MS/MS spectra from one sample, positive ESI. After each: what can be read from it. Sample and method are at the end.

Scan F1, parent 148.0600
[148.060:5] "precursor"
[130.086:6]
[130.050:22] "C5H8NO3+ (H2O lost)"
[102.055:28] "C4H8NO2+ (CH2O2 lost)"
[88.039:3]
[84.081:18]
[84.045:100] "C4H6NO+ (CH2O2 + H2O lost)"
[60.081:5]
Assignment: [M+H]+ of glutamic acid (C5H9NO4); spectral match. NC(CCC(=O)O)C(=O)O Regioisomers cannot be ruled out by MS2. Compound class: Organic acids and derivatives / Carboxylic acids and derivatives. RT 19 s.

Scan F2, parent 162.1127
[162.113:100] "precursor"
[135.044:2]
[126.092:2] "C7H12NO+ (2 H2O lost)"
[103.039:28] "C4H7O3+ (C3H9N lost)"
[102.091:7] "C5H12NO+ (C2H4O2 lost)"
[101.060:1] "C5H9O2+ (C2H7NO lost)"
[85.029:7] "C4H5O2+ (C3H11NO lost)"
[84.960:2]
[84.045:1]
[60.081:21] "C3H10N+ (C4H6O3 lost)"
Assignment: The ion is C7H16NO3+. Confidence 1.00. RT 27 s.

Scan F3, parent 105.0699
[105.070:100] "precursor"
[103.054:19]
[95.049:3]
[81.034:1]
[79.054:24] "C6H7+ (C2H2 lost)"
[60.081:1]
[58.066:1]
[53.039:5] "C4H5+ (C4H4 lost)"
Assignment: The ion is C8H9+. Confidence 1.00. RT 49 s.

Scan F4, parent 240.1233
[240.123:100] "precursor"
[211.115:5]
[180.100:4]
[140.071:73] "C7H10NO2+ (C5H8O2 lost)"
[115.023:4]
[106.917:5]
[101.060:34] "C5H9O2+ (C7H9NO2 lost)"
[88.869:5]
[83.049:5] "C5H7O+ (C7H11NO3 lost)"
[55.055:8] "C4H7+ (C8H11NO4 lost)"
Assignment: The ion is C12H18NO4+. Confidence 0.99. RT 62 s.
Candidates for C12H17NO4 [M+H]+, with the chance of each: CCc1c(O)c(=O)ccn1CCCCC(=O)O (in silico): 0.17; none of these: 0.83

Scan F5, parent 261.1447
[261.145:8] "precursor"
[244.119:13] "C11H18NO5+ (NH3 lost)"
[201.806:4]
[198.112:8] "C10H16NO3+ (CH5NO2 lost)"
[176.189:3]
[132.102:53] "C6H14NO2+ (C5H7NO3 lost)"
[130.050:8] "C5H8NO3+ (C6H13NO2 lost)"
[86.097:100] "C5H12N+ (C6H9NO5 lost)"
[84.044:32] "C4H6NO+ (C7H15NO4 lost)"
Assignment: [M+H]+ of gamma-Glutamylleucine (C11H20N2O5); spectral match. O=C(O)C(CC(C)C)NC(=O)CCC(N)C(=O)O No standard was run, so an isomer is possible. Class: Organic acids and derivatives / Carboxylic acids and derivatives. RT 63 s.

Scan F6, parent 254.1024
[254.103:33] "precursor"
[209.845:7]
[169.086:7] "C9H13O3+ (C3H3NO2 lost)"
[156.142:7]
[154.050:100] "C7H8NO3+ (C5H8O2 lost)"
[140.034:86] "C6H6NO3+ (C6H10O2 lost)"
[101.060:34] "C5H9O2+ (C7H7NO3 lost)"
[84.081:9] "C5H10N+ (C7H6O5 lost)"
[83.049:9] "C5H7O+ (C7H9NO4 lost)"
[55.055:13] "C4H7+ (C8H9NO5 lost)"
Assignment: The ion is C12H16NO5+. Likely class: Pyridines and derivatives. Confidence 0.99. RT 68 s.

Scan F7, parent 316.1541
[316.154:100] "precursor"
[285.137:14] "C17H19NO3+•"
[216.102:28] "C13H14NO2+ (C5H8O2 lost)"
[185.083:6] "C12H11NO+•"
[155.891:4]
[114.067:14]
[101.060:14] "C5H9O2+"
[86.096:4] "C5H12N+"
[83.049:4] "C5H7O+"
[55.055:3] "C4H7+"
Assignment: The ion is C18H22NO4+. Confidence 0.98. RT 77 s.

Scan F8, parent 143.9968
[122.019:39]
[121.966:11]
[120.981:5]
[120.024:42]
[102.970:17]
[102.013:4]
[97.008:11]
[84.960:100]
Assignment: No confident match or formula. RT 105 s.

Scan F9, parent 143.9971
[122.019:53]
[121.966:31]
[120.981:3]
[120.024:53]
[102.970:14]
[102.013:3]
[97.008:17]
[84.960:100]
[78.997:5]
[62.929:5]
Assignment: No confident match or formula. RT 136 s.

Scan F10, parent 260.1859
[260.186:54] "precursor"
[201.127:6]
[200.164:100] "C11H22NO2+ (C2H4O2 lost)"
[162.895:5]
[130.087:7]
[100.112:7] "C6H14N+ (C7H12O4 lost)"
[100.097:6]
[86.097:14] "C5H12N+ (C8H14O4 lost)"
[84.081:24] "C5H10N+ (C8H16O4 lost)"
Assignment: The ion is C13H26NO4+. Confidence 0.99. RT 166 s.

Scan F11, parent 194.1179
[194.118:100] "precursor"
[135.044:38] "C8H7O2+ (C3H9N lost)"
[133.101:5] "C10H13+ (CH3NO2 lost)"
[108.081:4] "C7H10N+ (C4H6O2 lost)"
[101.060:7] "C5H9O2+ (C6H7N lost)"
[94.065:26] "C6H8N+ (C5H8O2 lost)"
[83.049:2] "C5H7O+ (C6H9NO lost)"
[71.952:6]
[58.066:16] "C3H8N+ (C8H8O2 lost)"
[55.055:5] "C4H7+ (C7H9NO2 lost)"
Assignment: The ion is C11H16NO2+. Confidence 1.00. RT 167 s.
Candidates for C11H16NO2 [M]+, with the chance of each: (4-carboxyphenyl)methyl-trimethylazanium, C[N+](C)(C)Cc1ccc(C(=O)O)cc1: 0.18; (3-carboxyphenyl)methyl-trimethylazanium, C[N+](C)(C)Cc1cccc(C(=O)O)c1: 0.04; none of these: 0.78

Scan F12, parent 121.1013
[121.101:100] "precursor"
[105.070:5] "C8H9+ (CH4 lost)"
[97.008:5]
[93.070:86] "C7H9+ (C2H4 lost)"
[91.054:6] "C7H7+ (C2H6 lost)"
[84.960:4]
[80.058:3]
[79.054:71] "C6H7+ (C3H6 lost)"
[67.055:33] "C5H7+ (C4H6 lost)"
[55.055:6] "C4H7+ (C5H6 lost)"
Assignment: The ion is C9H13+. Confidence 1.00. RT 167 s.

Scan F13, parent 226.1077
[226.108:100] "precursor"
[180.102:14] "C10H14NO2+ (CH2O2 lost)"
[166.087:8]
[157.061:11]
[150.091:73] "C9H12NO+ (C2H4O3 lost)"
[126.055:70] "C6H8NO2+ (C5H8O2 lost)"
[101.060:42] "C5H9O2+ (C6H7NO2 lost)"
[80.050:8] "C5H6N+ (C6H10O4 lost)"
[67.077:7]
[55.055:15] "C4H7+ (C7H9NO4 lost)"
Assignment: Tentative composition C11H16NO4+. Confidence 0.73. RT 175 s.

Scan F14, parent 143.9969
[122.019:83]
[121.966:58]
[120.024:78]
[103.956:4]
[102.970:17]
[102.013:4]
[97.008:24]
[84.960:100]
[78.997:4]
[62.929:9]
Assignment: No confident match or formula. RT 185 s.

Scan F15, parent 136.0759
[136.076:100] "precursor"
[126.054:4]
[108.081:7] "C7H10N+ (CO lost)"
[107.086:9]
[95.049:4] "C6H7O+ (C2H3N lost)"
[93.070:10] "C7H9+ (HNCO lost)"
[91.054:19] "C7H7+ (CH3NO lost)"
[79.054:8] "C6H7+ (C2H3NO lost)"
[67.055:2] "C5H7+ (C3H3NO lost)"
[53.039:3] "C4H5+ (C4H5NO lost)"
Assignment: The ion is C8H10NO+. Confidence 1.00. RT 189 s.

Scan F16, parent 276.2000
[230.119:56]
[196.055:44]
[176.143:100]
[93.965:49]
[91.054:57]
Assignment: Not annotated. RT 193 s.

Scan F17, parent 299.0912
[299.091:100] "precursor"
[271.097:7] "C16H15O4+ (CO lost)"
[257.080:43] "C15H13O4+ (C2H2O lost)"
[253.086:76] "C16H13O3+ (CH2O2 lost)"
[225.091:34] "C15H13O2+ (C2H2O3 lost)"
[211.075:5] "C14H11O2+ (C3H4O3 lost)"
[105.976:4]
[72.055:4]
[62.900:3]
Assignment: The ion is C17H15O5+. Confidence 1.00. RT 194 s.

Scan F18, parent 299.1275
[299.129:17] "precursor"
[282.121:13]
[281.117:100] "C18H17O3+ (H2O lost)"
[263.106:87] "C18H15O2+ (2 H2O lost)"
[239.107:14] "C16H15O2+ (C2H4O2 lost)"
[187.075:33] "C12H11O2+ (C6H8O2 lost)"
[161.060:23] "C10H9O2+ (C8H10O2 lost)"
[145.065:19] "C10H9O+ (C8H10O3 lost)"
[133.065:41] "C9H9O+ (C9H10O3 lost)"
[107.049:84] "C7H7O+ (piece *Cc1cccc(O)c1)"
Assignment: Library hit: Enterolactone; C18H18O4; [M+H]+; O=C1OCC(Cc2cccc(O)c2)C1Cc1cccc(O)c1. Stereochemistry is not determined. Compound class: Lignans, neolignans and related compounds > Furanoid lignans. RT 195 s.

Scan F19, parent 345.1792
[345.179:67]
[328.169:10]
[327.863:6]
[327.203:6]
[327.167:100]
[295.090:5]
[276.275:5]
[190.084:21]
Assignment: No confident match or formula. RT 201 s.

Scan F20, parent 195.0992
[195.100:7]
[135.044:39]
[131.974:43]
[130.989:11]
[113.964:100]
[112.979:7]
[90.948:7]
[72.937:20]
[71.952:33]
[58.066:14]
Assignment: No annotation. RT 202 s.

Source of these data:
Species: Rattus norvegicus
Acquired on: Q Exactive
Preparation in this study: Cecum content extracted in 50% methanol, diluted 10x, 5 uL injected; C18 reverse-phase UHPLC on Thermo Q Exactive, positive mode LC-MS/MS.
Run details: extract: 50% MeOH; setting: site MI; method: C18 reverse phase, positive mode, Q Exactive; material: cecum
Title: CMI - SEED - Cecum Metabolomics
MassIVE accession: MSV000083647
